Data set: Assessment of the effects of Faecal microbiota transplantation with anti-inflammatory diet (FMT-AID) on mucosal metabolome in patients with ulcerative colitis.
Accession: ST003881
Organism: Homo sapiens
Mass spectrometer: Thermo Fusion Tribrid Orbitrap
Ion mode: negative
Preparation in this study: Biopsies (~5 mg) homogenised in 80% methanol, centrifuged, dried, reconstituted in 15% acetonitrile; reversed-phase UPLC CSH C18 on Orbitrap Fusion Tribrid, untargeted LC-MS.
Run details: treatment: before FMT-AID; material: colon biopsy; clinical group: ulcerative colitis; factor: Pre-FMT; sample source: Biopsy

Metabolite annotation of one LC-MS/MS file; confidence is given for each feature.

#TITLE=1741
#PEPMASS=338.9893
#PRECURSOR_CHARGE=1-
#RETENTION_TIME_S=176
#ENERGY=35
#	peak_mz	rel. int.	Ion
1	78.959	428	O3P-
2	96.969	1000	H2O4P-
3	138.980	37
4	158.925	70
5	176.935	39
6	241.011	111	C6H10O8P- loss of H3PO4
7	338.987	143	C6H13O12P2- precursor
ID: Ion C6H13O12P2-, likely [M-H]- of C6H14O12P2; structure open. Confidence 0.99.
Chance of each structure for C6H14O12P2 [M-H]-: 30% Fosfructose, O=P(O)(O)OCC1OC(O)(COP(=O)(O)O)C(O)C1O; 14% 1,6-di-O-phosphono-fructose, O=C(COP(=O)(O)O)C(O)C(O)C(O)COP(=O)(O)O; 13% Fructose 2,6-bisphosphate, O=P(O)(O)OCC1OC(CO)(OP(=O)(O)O)C(O)C1O; 43% none of these

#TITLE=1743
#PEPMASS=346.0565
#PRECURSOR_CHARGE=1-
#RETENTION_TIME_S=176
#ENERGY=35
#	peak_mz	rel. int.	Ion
1	78.959	1000	O3P-
2	96.969	294	H2O4P-
3	134.046	524	C5H4N5-
4	211.000	898	C5H8O7P- loss of C5H5N5
5	346.054	235	C10H13N5O7P- precursor
ID: Composition C10H13N5O7P-; not identified further. Confidence 1.00.

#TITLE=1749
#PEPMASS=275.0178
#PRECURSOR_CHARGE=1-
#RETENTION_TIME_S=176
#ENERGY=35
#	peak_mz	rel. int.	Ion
1	50.016	31
2	71.013	44	C3H3O2-
3	78.959	637	O3P- metaphosphate
4	91.870	32
5	96.969	1000	H2O4P- dihydrogen phosphate
6	99.008	46	C4H3O3- loss of C2H9O7P
7	129.019	93	C5H5O4- loss of CH7O6P
8	177.039	71	C6H9O6- (piece *CC(O)C(O)C(O)C(O)C(=O)O)
9	257.006	58	C6H10O9P- loss of H2O
10	275.016	257	C6H12O10P- precursor
ID: 6-phosphogluconic acid, C6H13O10P, [M-H]-, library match (level 2). SMILES O=C(O)C(O)C(O)C(O)C(O)COP(=O)(O)O

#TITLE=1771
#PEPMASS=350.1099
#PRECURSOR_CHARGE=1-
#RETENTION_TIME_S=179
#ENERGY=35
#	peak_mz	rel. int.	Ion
1	87.008	1000	C3H3O3-
2	98.061	212	C5H8NO-
3	100.040	32
4	170.045	151	C7H8NO4- loss of C6H12O6
ID: Ion C13H20NO10-, likely [M-H]- of C13H21NO10; structure open. Confidence 0.96.
Chance of each structure for C13H21NO10 [M-H]-: 47% N-Acetyl-9-O-acetylneuraminic acid, CC(=O)NC1C(O)CC(O)(C(=O)O)OC1C(O)C(O)COC(C)=O; 10% 7-O-Acetyl-N-acetylneuraminic acid, CC(=O)NC1C(O)CC(O)(C(=O)O)OC1C(OC(C)=O)C(O)CO; 5% CC(=O)NC(C(O)CC(=O)C(=O)O)C(O)C(O)C(O)COC(C)=O; 4% CC(=O)NC1C(O)CC(O)(C(=O)O)OC1C(O)C(CO)OC(C)=O; 3% CC(=O)NC1C(OC(C)=O)CC(O)(C(=O)O)OC1C(O)C(O)CO; 31% none of these

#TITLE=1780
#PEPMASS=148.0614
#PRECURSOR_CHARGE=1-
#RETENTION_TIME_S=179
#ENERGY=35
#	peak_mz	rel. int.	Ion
1	70.029	750	C3H4NO- loss of C2H6O3
2	114.866	182
3	120.066	1000	C4H10NO3- loss of CO
4	148.060	280	C5H10NO4- precursor
ID: Composition C5H10NO4-; not identified further. Confidence 0.91.

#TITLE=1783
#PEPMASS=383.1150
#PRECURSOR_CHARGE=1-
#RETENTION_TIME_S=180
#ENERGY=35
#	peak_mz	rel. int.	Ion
1	134.046	1000	C5H4N5- deprotonated adenine
2	383.113	176	C14H19N6O5S- precursor
ID: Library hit: S-adenosylhomocysteine; C14H20N6O5S; [M-H]-; Nc1ncnc2c1ncn2C1OC(CSCCC(N)C(=O)O)C(O)C1O.

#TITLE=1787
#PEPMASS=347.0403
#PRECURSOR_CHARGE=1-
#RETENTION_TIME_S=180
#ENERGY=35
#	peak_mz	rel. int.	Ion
1	78.958	1000	O3P- metaphosphate
2	92.025	35	C4H2N3-
3	96.969	435	H2O4P- dihydrogen phosphate
4	135.031	269	C5H3N4O- (piece *n1cnc2c(=O)[nH]cnc21)
5	150.980	46	C3H4O5P- loss of C7H8N4O3
6	211.000	79	C5H8O7P- (piece *C1OC(COP(=O)(O)O)C(O)C1O)
7	347.038	383	C10H12N4O8P- precursor
ID: Level 2: Inosine-5'-monophosphate | C10H13N4O8P | [M-H]- | O=c1[nH]cnc2c1ncn2C1OC(COP(=O)(O)O)C(O)C1O

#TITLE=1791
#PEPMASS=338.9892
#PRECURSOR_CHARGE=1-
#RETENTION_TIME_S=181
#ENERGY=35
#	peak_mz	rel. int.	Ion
1	78.959	407	O3P-
2	96.969	1000	H2O4P-
3	138.979	36
4	150.979	39
5	158.925	66
6	176.935	49
7	241.011	120	C6H10O8P- loss of H3PO4
8	338.987	128	C6H13O12P2- precursor
ID: Ion C6H13O12P2-, likely [M-H]- of C6H14O12P2; structure open. Confidence 0.99.
Chance of each structure for C6H14O12P2 [M-H]-: 30% Fosfructose, O=P(O)(O)OCC1OC(O)(COP(=O)(O)O)C(O)C1O; 14% 1,6-di-O-phosphono-fructose, O=C(COP(=O)(O)O)C(O)C(O)C(O)COP(=O)(O)O; 13% Fructose 2,6-bisphosphate, O=P(O)(O)OCC1OC(CO)(OP(=O)(O)O)C(O)C1O; 43% none of these

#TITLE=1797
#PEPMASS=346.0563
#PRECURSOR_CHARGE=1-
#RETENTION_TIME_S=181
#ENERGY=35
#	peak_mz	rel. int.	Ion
1	78.958	1000	O3P-
2	96.969	257	H2O4P-
3	134.046	438	C5H4N5-
4	187.881	31
5	211.000	888	C5H8O7P- loss of C5H5N5
6	346.054	212	C10H13N5O7P- precursor
ID: Composition C10H13N5O7P-; not identified further. Confidence 1.00.

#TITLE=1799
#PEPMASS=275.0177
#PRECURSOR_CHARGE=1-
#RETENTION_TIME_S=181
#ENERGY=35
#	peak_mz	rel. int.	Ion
1	71.013	38	C3H3O2-
2	78.959	714	O3P- metaphosphate
3	96.969	1000	H2O4P- dihydrogen phosphate
4	99.008	42	C4H3O3- loss of C2H9O7P
5	129.019	87	C5H5O4- loss of CH7O6P
6	177.040	54	C6H9O6- (piece *CC(O)C(O)C(O)C(O)C(=O)O)
7	195.050	41	C6H11O7- (piece *OCC(O)C(O)C(O)C(O)C(=O)O)
8	205.243	30
9	257.006	93	C6H10O9P- loss of H2O
10	275.016	255	C6H12O10P- precursor
ID: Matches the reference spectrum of 6-phosphogluconic acid. Formula C6H13O10P, ion [M-H]-, structure O=C(O)C(O)C(O)C(O)C(O)COP(=O)(O)O.

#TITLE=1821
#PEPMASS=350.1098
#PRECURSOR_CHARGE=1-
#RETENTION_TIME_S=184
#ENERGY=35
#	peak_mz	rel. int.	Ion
1	87.008	1000	C3H3O3-
2	98.061	199	C5H8NO-
3	170.045	148	C7H8NO4- loss of C6H12O6
ID: Ion C13H20NO10-, likely [M-H]- of C13H21NO10; structure open. Class: Organooxygen compounds. Confidence 0.96.
Chance of each structure for C13H21NO10 [M-H]-: 47% N-Acetyl-9-O-acetylneuraminic acid, CC(=O)NC1C(O)CC(O)(C(=O)O)OC1C(O)C(O)COC(C)=O; 10% 7-O-Acetyl-N-acetylneuraminic acid, CC(=O)NC1C(O)CC(O)(C(=O)O)OC1C(OC(C)=O)C(O)CO; 5% CC(=O)NC(C(O)CC(=O)C(=O)O)C(O)C(O)C(O)COC(C)=O; 4% CC(=O)NC1C(O)CC(O)(C(=O)O)OC1C(O)C(CO)OC(C)=O; 3% CC(=O)NC1C(OC(C)=O)CC(O)(C(=O)O)OC1C(O)C(O)CO; 31% none of these

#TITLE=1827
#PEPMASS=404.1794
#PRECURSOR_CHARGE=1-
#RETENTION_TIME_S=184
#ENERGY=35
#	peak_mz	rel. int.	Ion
1	126.019	123	C5H4NO3-
2	131.082	843	C5H11N2O2-
3	144.113	117	C6H14N3O-
4	155.045	68	C6H7N2O3-
5	171.076	85	C7H11N2O3-
6	174.087	393	C6H12N3O3-
7	185.055	59	C7H9N2O4-
8	188.103	133	C7H14N3O3-
9	201.135	502	C8H17N4O2-
10	243.145	135	C10H19N4O3- loss of C5H7NO5
11	243.879	168
12	261.888	123
13	269.124	90	C11H17N4O4- loss of C4H9NO4
14	287.135	808	C11H19N4O5- loss of C4H7NO3
15	289.885	139
16	299.135	170	C12H19N4O5- loss of C3H7NO3
17	317.145	1000	C12H21N4O6- loss of C3H5NO2
18	330.141	137	C12H20N5O6- loss of C3H6O2
19	343.125	76	C13H19N4O7- loss of C2H7NO
20	360.151	911	C13H22N5O7- loss of C2H4O
21	361.171	177	C14H25N4O7- loss of HNCO
22	404.177	465	C15H26N5O8- precursor
ID: Composition C15H26N5O8-; not identified further. Confidence 1.00.

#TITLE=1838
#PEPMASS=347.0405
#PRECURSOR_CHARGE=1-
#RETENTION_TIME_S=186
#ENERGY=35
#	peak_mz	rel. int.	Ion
1	78.958	1000	O3P- metaphosphate
2	92.025	35	C4H2N3-
3	96.969	428	H2O4P- dihydrogen phosphate
4	135.030	270	C5H3N4O- (piece *n1cnc2c(=O)[nH]cnc21)
5	150.979	43	C3H4O5P- loss of C7H8N4O3
6	211.000	70	C5H8O7P- (piece *C1OC(COP(=O)(O)O)C(O)C1O)
7	347.038	402	C10H12N4O8P- precursor
ID: Inosine-5'-monophosphate, C10H13N4O8P, [M-H]-, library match (level 2). SMILES O=c1[nH]cnc2c1ncn2C1OC(COP(=O)(O)O)C(O)C1O

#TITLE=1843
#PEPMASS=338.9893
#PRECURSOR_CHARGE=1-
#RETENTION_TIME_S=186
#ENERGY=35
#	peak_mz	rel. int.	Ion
1	78.958	446	O3P-
2	96.969	1000	H2O4P-
3	138.979	39
4	150.979	42	C3H4O5P- loss of C3H9O7P
5	158.924	75
6	176.935	63
7	241.011	125	C6H10O8P- loss of H3PO4
8	338.987	137	C6H13O12P2- precursor
ID: Ion C6H13O12P2-, likely [M-H]- of C6H14O12P2; structure open. Class: Organooxygen compounds. Confidence 0.99.
Chance of each structure for C6H14O12P2 [M-H]-: 30% Fosfructose, O=P(O)(O)OCC1OC(O)(COP(=O)(O)O)C(O)C1O; 14% 1,6-di-O-phosphono-fructose, O=C(COP(=O)(O)O)C(O)C(O)C(O)COP(=O)(O)O; 13% Fructose 2,6-bisphosphate, O=P(O)(O)OCC1OC(CO)(OP(=O)(O)O)C(O)C1O; 43% none of these

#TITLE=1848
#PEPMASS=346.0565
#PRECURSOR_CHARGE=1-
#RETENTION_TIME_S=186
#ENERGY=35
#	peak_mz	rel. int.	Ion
1	78.958	1000	O3P-
2	96.969	222	H2O4P-
3	134.046	493	C5H4N5-
4	187.880	60
5	211.000	985	C5H8O7P- loss of C5H5N5
6	346.054	231	C10H13N5O7P- precursor
ID: Composition C10H13N5O7P-; not identified further. Confidence 1.00.

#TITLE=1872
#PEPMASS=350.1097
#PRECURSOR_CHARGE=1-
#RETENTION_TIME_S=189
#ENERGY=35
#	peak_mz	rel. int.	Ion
1	87.008	1000	C3H3O3-
2	98.061	189	C5H8NO-
3	100.040	33
4	170.045	166	C7H8NO4- loss of C6H12O6
ID: Ion C13H20NO10-, likely [M-H]- of C13H21NO10; structure open. Confidence 0.96.
Chance of each structure for C13H21NO10 [M-H]-: 47% N-Acetyl-9-O-acetylneuraminic acid, CC(=O)NC1C(O)CC(O)(C(=O)O)OC1C(O)C(O)COC(C)=O; 10% 7-O-Acetyl-N-acetylneuraminic acid, CC(=O)NC1C(O)CC(O)(C(=O)O)OC1C(OC(C)=O)C(O)CO; 5% CC(=O)NC(C(O)CC(=O)C(=O)O)C(O)C(O)C(O)COC(C)=O; 4% CC(=O)NC1C(O)CC(O)(C(=O)O)OC1C(O)C(CO)OC(C)=O; 3% CC(=O)NC1C(OC(C)=O)CC(O)(C(=O)O)OC1C(O)C(O)CO; 31% none of these

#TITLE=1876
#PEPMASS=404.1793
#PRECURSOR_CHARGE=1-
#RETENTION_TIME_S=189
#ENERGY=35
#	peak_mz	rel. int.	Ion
1	126.019	138	C5H4NO3-
2	131.082	838	C5H11N2O2-
3	144.113	119	C6H14N3O-
4	155.045	62	C6H7N2O3-
5	171.076	56	C7H11N2O3-
6	174.087	409	C6H12N3O3-
7	188.103	204	C7H14N3O3-
8	201.135	505	C8H17N4O2-
9	227.884	68
10	243.145	182	C10H19N4O3- loss of C5H7NO5
11	243.879	257
12	261.890	176
13	269.125	47	C11H17N4O4- loss of C4H9NO4
14	287.135	975	C11H19N4O5- loss of C4H7NO3
15	289.884	142
16	299.135	214	C12H19N4O5- loss of C3H7NO3
17	317.145	1000	C12H21N4O6- loss of C3H5NO2
18	330.140	160	C12H20N5O6- loss of C3H6O2
19	343.123	60	C13H19N4O7- loss of C2H7NO
20	360.151	773	C13H22N5O7- loss of C2H4O
21	361.171	214	C14H25N4O7- loss of HNCO
22	404.177	548	C15H26N5O8- precursor
ID: Composition C15H26N5O8-; not identified further. Confidence 1.00.

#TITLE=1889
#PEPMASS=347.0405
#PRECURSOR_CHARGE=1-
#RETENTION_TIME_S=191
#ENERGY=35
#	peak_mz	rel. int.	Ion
1	78.958	1000	O3P- metaphosphate
2	92.025	37	C4H2N3-
3	96.969	420	H2O4P- dihydrogen phosphate
4	135.030	257	C5H3N4O- (piece *n1cnc2c(=O)[nH]cnc21)
5	150.979	41	C3H4O5P- loss of C7H8N4O3
6	211.000	71	C5H8O7P- (piece *C1OC(COP(=O)(O)O)C(O)C1O)
7	347.038	403	C10H12N4O8P- precursor
ID: Level 2: Inosine-5'-monophosphate | C10H13N4O8P | [M-H]- | C1(O)C(COP(=O)(O)O)OC(n2cnc3c(=O)[nH]cnc32)C1O

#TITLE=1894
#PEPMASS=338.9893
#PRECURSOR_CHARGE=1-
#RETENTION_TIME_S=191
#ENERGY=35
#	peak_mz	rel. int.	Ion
1	78.958	424	O3P-
2	96.969	1000	H2O4P-
3	138.980	35
4	150.979	33
5	158.924	63
6	176.935	58
7	241.011	139	C6H10O8P- loss of H3PO4
8	338.987	146	C6H13O12P2- precursor
ID: Ion C6H13O12P2-, likely [M-H]- of C6H14O12P2; structure open. Confidence 0.99.
Chance of each structure for C6H14O12P2 [M-H]-: 30% Fosfructose, O=P(O)(O)OCC1OC(O)(COP(=O)(O)O)C(O)C1O; 14% 1,6-di-O-phosphono-fructose, O=C(COP(=O)(O)O)C(O)C(O)C(O)COP(=O)(O)O; 13% Fructose 2,6-bisphosphate, O=P(O)(O)OCC1OC(CO)(OP(=O)(O)O)C(O)C1O; 43% none of these

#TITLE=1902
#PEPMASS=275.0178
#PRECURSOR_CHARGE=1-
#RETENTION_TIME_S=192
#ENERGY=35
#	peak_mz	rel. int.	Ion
1	71.013	32
2	78.959	698	O3P- metaphosphate
3	96.969	1000	H2O4P- dihydrogen phosphate
4	129.019	43	C5H5O4- loss of CH7O6P
5	129.942	30
6	177.039	81	C6H9O6- (piece *CC(O)C(O)C(O)C(O)C(=O)O)
7	193.873	30
8	257.005	42	C6H10O9P- loss of H2O
9	275.016	238	C6H12O10P- precursor
ID: Putatively 6-phosphogluconic acid (C6H13O10P, [M-H]-): O=C(O)C(O)C(O)C(O)C(O)COP(=O)(O)O
